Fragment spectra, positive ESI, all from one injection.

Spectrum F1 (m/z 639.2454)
[639.244, 100] = C35H35N4O8+ (precursor), [621.234, 35] = C35H33N4O7+, [589.207, 23] = C34H29N4O6+, [561.214, 17] = C33H29N4O5+, [622.240, 14], [608.259, 9], [563.226, 9], [623.252, 9], [579.225, 8] = C33H31N4O6+, [562.218, 8], [590.208, 6], [591.219, 6], [580.230, 6], [577.298, 6], [277.215, 6], [447.181, 6], [534.226, 5] = C34H32NO5+, [637.326, 5]
Call: Likely formula C35H34N4O8 ([M+H]+, ion C35H35N4O8+). Estimated probability 0.93. Observed at 6.7 min.

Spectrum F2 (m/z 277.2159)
[107.086, 100] = C8H11+, [135.118, 88] = C10H15+, [105.070, 65] = C8H9+, [121.102, 60] = C9H13+, [119.085, 49] = C9H11+, [133.101, 43] = C10H13+, [147.043, 41], [147.117, 28] = C11H15+, [95.086, 22] = C7H11+, [149.131, 21], [109.102, 20] = C8H13+, [131.085, 18] = C10H11+, [136.120, 14], [277.216, 12] = C18H29O2+ (precursor), [143.086, 12] = C11H11+, [161.133, 10] = C12H17+, [108.090, 10], [128.063, 9]
Call: Composition C18H29O2+; not identified further. Estimated probability 1.00. Observed at 5.8 min.

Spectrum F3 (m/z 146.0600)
[118.065, 100] = C8H8N+, [117.057, 72] = C8H7N+•, [119.069, 17]
Call: Composition C9H8NO+; not identified further. Estimated probability 1.00. Observed at 3.1 min.

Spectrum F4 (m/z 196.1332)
[109.065, 100] = C7H9O+, [137.097, 56] = C9H13O+, [133.101, 33] = C10H13+, [109.100, 29] = C8H13+, [154.123, 28] = C9H16NO+, [136.113, 21] = C9H14N+, [105.071, 16], [110.069, 14], [107.085, 12] = C8H11+, [119.084, 12], [138.099, 11], [107.049, 11] = C7H7O+, [161.095, 8] = C11H13O+, [155.123, 7], [146.077, 5], [148.057, 5], [117.068, 5], [165.069, 5]
Call: Composition C11H18NO2+; not identified further. Estimated probability 1.00. Observed at 3.0 min.

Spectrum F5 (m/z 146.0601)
[118.065, 100] = C8H8N+, [117.057, 68] = C8H7N+•, [119.067, 11], [105.071, 4]
Call: Composition C9H8NO+; not identified further. Estimated probability 1.00. Observed at 3.1 min.

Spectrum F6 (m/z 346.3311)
[310.309, 100] = C20H40NO+, [292.299, 40] = C20H38N+, [328.316, 29], [280.303, 22], [109.101, 20] = C8H13+, [298.316, 17], [95.087, 16], [265.262, 14], [329.328, 13], [282.311, 12], [293.305, 10], [264.267, 10] = C18H34N+, [311.316, 9], [270.278, 9] = C17H36NO+, [187.145, 9], [105.028, 9], [282.287, 8], [177.164, 8] = C13H21+
Call: Likely formula C20H43NO3 ([M+H]+, ion C20H44NO3+). Estimated probability 0.91. Observed at 6.1 min.

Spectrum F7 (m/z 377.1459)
[243.088, 100] = C12H11N4O2+ (*n1c2nc(=O)[nH]c(=O)c-2nc2cc(C)c(C)cc21), [377.145, 24] = C17H21N4O6+ (precursor), [244.090, 13], [216.079, 12] = C13H12O3+•, [172.087, 12] = C10H10N3+, [120.082, 6], [359.135, 4], [200.083, 4], [218.091, 4], [165.093, 3]
Call: Riboflavin, Cc1cc2nc3c(=O)[nH]c(=O)nc-3n(CC(O)C(O)C(O)CO)c2cc1C; C17H20N4O6, [M+H]+. No standard was run. Estimated probability 0.92. Observed at 2.6 min.
Candidates for C17H20N4O6 [M+H]+, with the chance of each: 92% Riboflavin, Cc1cc2nc3c(=O)[nH]c(=O)nc-3n(CC(O)C(O)C(O)CO)c2cc1C; 8% not listed

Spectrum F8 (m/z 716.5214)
[575.504, 100] = C37H67O4+, [576.506, 35], [577.513, 15], [239.236, 14] = C16H31O+, [306.280, 7] = C20H36NO+, [95.086, 7] = C7H11+, [263.237, 6] = C18H31O+, [573.490, 5] = C37H65O4+, [337.278, 5], [578.513, 5], [123.117, 4] = C9H15+, [184.074, 4], [282.279, 4], [713.460, 3], [109.101, 3], [137.131, 3], [423.144, 3]
Call: PE 34:2, C39H74NO8P, [M+H]+; phosphatidylethanolamine by its class-specific fragments. Observed at 8.2 min.

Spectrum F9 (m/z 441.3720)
[441.372, 100] = C30H49O2+ (precursor), [287.236, 14] = C20H31O+, [233.190, 7] = C16H25O+, [135.116, 5] = C10H15+, [235.169, 5] = C15H23O2+, [191.179, 5] = C14H23+, [149.096, 5] = C10H13O+, [189.163, 5] = C14H21+, [423.361, 4] = C30H47O+, [177.163, 4] = C13H21+, [215.180, 3] = C16H23+, [288.240, 3], [123.117, 3] = C9H15+, [121.101, 3] = C9H13+, [149.132, 2] = C11H17+, [175.148, 2] = C13H19+, [137.132, 2] = C10H17+, [109.101, 2] = C8H13+
Call: [M+H]+ of C30H48O2. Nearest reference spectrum 11-oxo-alpha-amyrin, CC1CCC2(C)CCC3(C)C(=CC(=O)C4C5(C)CCC(O)C(C)(C)C5CCC43C)C2C1C; the fit is partial, so an isomer is as likely. Observed at 8.1 min.

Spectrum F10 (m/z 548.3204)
[548.320, 100] = C28H47NNaO8+ (precursor), [234.147, 91] = C12H21NNaO2+, [376.172, 33] = C18H27NNaO6+, [488.299, 33], [252.159, 22] = C14H22NO3+, [312.179, 22], [207.134, 22] = C11H20NaO2+, [235.150, 18], [428.276, 15] = C24H39NNaO4+, [294.169, 14] = C16H24NO4+, [436.190, 13], [188.146, 10], [216.139, 10] = C14H18NO+, [161.132, 10] = C12H17+, [377.168, 9], [489.303, 9], [189.125, 8] = C11H18NaO+, [159.117, 8] = C12H15+
Call: Likely formula C28H47NO8 ([M+Na]+, ion C28H47NNaO8+). Likely class: Carboxylic acids and derivatives. Estimated probability 0.93. Observed at 6.9 min.

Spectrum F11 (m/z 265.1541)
[120.080, 100] = C8H10N+, [103.056, 12], [166.088, 12], [121.083, 9], [145.103, 7], [186.108, 5], [223.058, 5], [250.006, 5], [116.069, 5], [146.061, 5], [107.050, 5] = C7H7O+, [263.131, 5], [225.101, 4], [118.066, 4] = C8H8N+, [159.097, 4], [124.045, 4], [117.072, 4], [110.105, 4]
Call: Likely formula C14H20N2O3 ([M+H]+, ion C14H21N2O3+). Estimated probability 0.98. Observed at 2.1 min.

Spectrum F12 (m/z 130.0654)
[130.065, 100], [103.055, 40] = C8H7+, [104.055, 11], [128.060, 7], [102.050, 5], [103.119, 4]
Call: Composition C9H8N+; not identified further. Estimated probability 0.96. Observed at 1.2 min.

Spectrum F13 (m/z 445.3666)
[427.355, 100] = C29H47O2+, [287.199, 98] = C19H27O2+, [191.106, 64] = C12H15O2+, [445.365, 46] = C29H49O3+ (precursor), [175.112, 44] = C12H15O+, [269.189, 42], [409.345, 40] = C29H45O+, [173.096, 29] = C12H13O+, [428.359, 26], [133.101, 21] = C10H13+, [251.179, 20], [285.185, 20], [147.117, 20] = C11H15+, [157.101, 18] = C12H13+, [315.230, 18] = C21H31O2+, [273.184, 18] = C18H25O2+, [161.096, 17] = C11H13O+, [201.127, 16] = C14H17O+
Call: Composition C29H49O3+; not identified further. Estimated probability 1.00. Observed at 6.6 min.

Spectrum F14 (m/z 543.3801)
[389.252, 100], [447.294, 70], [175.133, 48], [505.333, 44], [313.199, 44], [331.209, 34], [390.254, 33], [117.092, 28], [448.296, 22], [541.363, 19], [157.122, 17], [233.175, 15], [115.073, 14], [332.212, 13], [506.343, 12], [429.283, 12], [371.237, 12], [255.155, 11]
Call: No confident match or formula. Observed at 7.2 min.

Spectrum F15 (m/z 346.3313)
[310.310, 100] = C20H40NO+, [328.322, 54] = C20H42NO2+, [298.309, 43], [311.317, 38], [292.297, 38], [346.331, 31] = C20H44NO3+ (precursor), [280.297, 31], [282.314, 25] = C19H40N+, [109.102, 18] = C8H13+, [299.315, 14], [281.306, 13], [293.295, 10], [329.326, 10], [95.086, 9] = C7H11+, [268.302, 8], [121.103, 7], [184.077, 6], [159.118, 6]
Call: Likely formula C20H43NO3 ([M+H]+, ion C20H44NO3+). Estimated probability 0.97. Observed at 6.1 min.

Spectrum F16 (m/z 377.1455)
[243.088, 100] = C12H11N4O2+, [377.143, 31] = C17H21N4O6+ (precursor), [244.090, 15], [216.076, 12], [172.087, 11] = C10H10N3+, [359.139, 5], [200.082, 4] = C11H10N3O+
Call: C17H20N4O6, [M+H]+: Riboflavin or an isomer (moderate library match). Cc1cc2nc3c(=O)[nH]c(=O)nc-3n(CC(O)C(O)C(O)CO)c2cc1C. Observed at 2.7 min.

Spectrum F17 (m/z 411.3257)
[173.096, 100] = C12H13O+, [191.106, 98] = C12H15O2+, [175.111, 30] = C12H15O+, [393.315, 14] = C28H41O+, [174.098, 8], [192.110, 8], [215.139, 8], [241.158, 8] = C17H21O+, [411.323, 8] = C28H43O2+ (precursor), [145.101, 7] = C11H13+, [189.128, 6] = C13H17O+, [189.091, 6] = C12H13O2+, [199.113, 6], [147.082, 6], [95.050, 6] = C6H7O+, [161.095, 6] = C11H13O+, [149.098, 5], [213.128, 5] = C15H17O+
Call: Composition C28H43O2+; not identified further. Estimated probability 1.00. Observed at 7.8 min.

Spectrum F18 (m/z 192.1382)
[119.050, 100] = C8H7O+, [109.065, 16] = C7H9O+, [192.137, 16] = C12H18NO+ (precursor), [120.054, 11]
Call: Composition C12H18NO+; not identified further. Likely class: Benzene and substituted derivatives. Estimated probability 1.00. Observed at 4.4 min.

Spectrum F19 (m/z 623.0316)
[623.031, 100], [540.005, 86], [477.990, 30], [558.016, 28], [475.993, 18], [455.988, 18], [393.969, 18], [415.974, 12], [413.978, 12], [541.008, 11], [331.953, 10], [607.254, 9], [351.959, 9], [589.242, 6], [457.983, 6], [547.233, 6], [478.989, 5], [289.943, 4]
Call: Unknown. Observed at 7.0 min.

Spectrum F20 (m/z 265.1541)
[120.081, 100] = C8H10N+, [103.054, 15] = C8H7+, [166.086, 10] = C9H12NO2+, [116.071, 5] = C5H10NO2+, [119.084, 5], [246.039, 5], [149.063, 4], [107.083, 4], [147.119, 4], [135.119, 3], [181.062, 3], [199.040, 3], [148.080, 3], [123.118, 3]
Call: Likely formula C14H20N2O3 ([M+H]+, ion C14H21N2O3+). Likely class: Carboxylic acids and derivatives. Estimated probability 0.98. Observed at 2.1 min.

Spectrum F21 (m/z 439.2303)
[439.230, 100] = C21H36NaO8+ (precursor), [369.188, 12] = C17H30NaO7+, [259.166, 5] = C15H24NaO2+, [277.177, 4] = C15H26NaO3+, [203.054, 4] = C8H11O6+, [437.217, 2], [222.113, 2], [437.250, 1], [186.050, 1], [370.189, 1], [169.045, 1], [260.170, 1], [261.180, 1], [278.179, 1], [201.037, 1] = C6H10NaO6+, [189.125, 1] = C11H18NaO+, [273.094, 1] = C10H18NaO7+, [105.071, 1] = C8H9+
Call: Likely formula C21H36O8 ([M+Na]+, ion C21H36NaO8+). Estimated probability 0.93. Observed at 3.6 min.

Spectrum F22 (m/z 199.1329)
[121.101, 100] = C9H13+, [105.070, 34] = C8H9+, [181.077, 22], [140.046, 12], [109.102, 11] = C8H13+, [135.116, 11] = C10H15+, [103.055, 10], [107.086, 10] = C8H11+, [154.063, 8], [141.052, 8], [97.068, 8], [95.086, 7] = C7H11+, [95.051, 6], [98.062, 6], [111.077, 6], [182.078, 5], [182.113, 5], [135.078, 5]
Call: Composition C11H19O3+; not identified further. Estimated probability 0.94. Observed at 2.5 min.

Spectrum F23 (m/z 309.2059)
[245.190, 100] = C17H25O+, [175.111, 29] = C12H15O+, [165.091, 20] = C10H13O2+, [246.191, 17], [133.102, 14], [147.116, 14] = C11H15+, [151.111, 13], [291.195, 12] = C18H27O3+, [217.195, 12] = C16H25+, [105.069, 11] = C8H9+, [109.029, 11] = C6H5O2+, [177.127, 10] = C12H17O+, [193.121, 10] = C12H17O2+, [151.076, 9] = C9H11O2+, [107.087, 9], [203.106, 7], [131.085, 7] = C10H11+, [111.046, 7]
Call: Composition C18H29O4+; not identified further. Estimated probability 1.00. Observed at 5.5 min.

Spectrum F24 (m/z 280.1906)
[224.128, 100] = C12H18NO3+, [280.190, 50] = C16H26NO3+ (precursor), [225.131, 13], [195.089, 12] = C10H13NO3+•, [150.091, 5] = C9H12NO+, [152.107, 5] = C9H14NO+
Call: Likely formula C16H25NO3 ([M+H]+, ion C16H26NO3+). Estimated probability 0.97. Observed at 6.0 min.

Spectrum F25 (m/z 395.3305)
[211.149, 100] = C16H19+, [251.179, 77] = C19H23+, [197.131, 68], [157.100, 60] = C12H13+, [377.319, 59] = C28H41+, [253.194, 54] = C19H25+, [223.148, 53] = C17H19+, [195.116, 48] = C15H15+, [199.150, 46], [225.164, 44] = C17H21+, [213.164, 41] = C16H21+, [183.118, 41], [169.100, 40] = C13H13+, [159.116, 36], [185.131, 35], [209.132, 33] = C16H17+, [237.163, 30] = C18H21+, [155.085, 25] = C12H11+
Call: Composition C28H43O+; not identified further. Estimated probability 1.00. Observed at 8.1 min.
Candidates, with the chance of each: 17% Cerevisterol, CC(C)C(C)C=CC(C)C1CCC2C3=CC(O)C4(O)CC(O)CCC4(C)C3CCC21C as [M+H-2H2O]+; 14% ergosta-5,7,22,24(28)-tetraen-3beta-ol, C=C(C=CC(C)C1CCC2C3=CC=C4CC(O)CCC4(C)C3CCC21C)C(C)C as [M+H]+; 6% 2beta,3beta,12alpha-trihydroxyergosta-7,22-diene, CC(C)C(C)C=CC(C)C1CCC2C3=CCC4CC(O)C(O)CC4(C)C3CC(O)C21C as [M+H-2H2O]+; 63% not listed

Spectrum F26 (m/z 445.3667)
[287.201, 100] = C19H27O2+, [427.356, 96] = C29H47O2+, [191.106, 75] = C12H15O2+, [175.112, 67] = C12H15O+, [445.366, 51] = C29H49O3+ (precursor), [269.190, 50], [173.096, 39] = C12H13O+, [107.086, 32] = C8H11+, [409.345, 31] = C29H45O+, [147.117, 30] = C11H15+, [133.101, 28] = C10H13+, [161.096, 28] = C11H13O+, [251.179, 25], [109.102, 25] = C8H13+, [161.132, 23] = C12H17+, [428.358, 22], [145.101, 21] = C11H13+, [288.204, 21]
Call: Composition C29H49O3+; not identified further. Estimated probability 1.00. Observed at 6.6 min.

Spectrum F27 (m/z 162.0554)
[162.055, 100] = C9H8NO2+ (precursor), [116.049, 23] = C8H6N+, [144.045, 11] = C9H6NO+, [134.059, 4] = C8H8NO+, [147.104, 2], [117.051, 2], [147.076, 2], [122.060, 2], [135.080, 2], [148.106, 2], [103.054, 2] = C8H7+, [137.065, 2], [131.977, 1], [160.071, 1], [120.041, 1]
Call: Composition C9H8NO2+; not identified further. Possibly formed in the source. Estimated probability 1.00. Observed at 1.1 min.

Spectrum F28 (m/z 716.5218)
[575.502, 100] = C37H67O4+, [576.507, 44], [577.516, 19] = C37H69O4+, [263.237, 13] = C18H31O+, [334.166, 11] = C18H24NO5+, [239.235, 10], [306.283, 9], [658.429, 9], [288.159, 6] = C17H22NO3+, [352.173, 6], [337.277, 5], [95.086, 5] = C7H11+, [313.271, 5], [109.103, 5], [659.434, 5], [578.521, 5], [123.117, 5] = C9H15+, [332.152, 4]
Call: Fragments are those of a phosphatidylethanolamine. Mass fits PE 34:2, C39H74NO8P, as [M+H]+. Only the total of carbons and double bonds is known. Observed at 8.1 min.

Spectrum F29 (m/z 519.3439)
[459.323, 100] = C30H44NaO2+, [519.344, 86] = C32H48NaO4+ (precursor), [460.326, 24], [461.333, 5]
Call: Composition C32H48NaO4+; not identified further. This ion alone may not settle the call. Estimated probability 0.97. Observed at 8.0 min.

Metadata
Organism or sample type: Atta texana
MS platform: maXis
Study design: A laboratory Atta texana fungus garden fed maple leaves was deconstructed into maple leaves, four fungus garden layers (A to D, top to bottom) and three trash locations (top, middle, bottom). Extracts were profiled by LC-MS/MS to map how molecules change as plant material passes through the garden.
Material: fungus garden
Method: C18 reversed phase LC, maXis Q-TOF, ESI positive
Extract: dichloromethane-methanol (2:1)
Setting: fungus garden layer A
Project: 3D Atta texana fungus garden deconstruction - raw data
Keywords: Atta texana, Fungus-growing Atta texana
MassIVE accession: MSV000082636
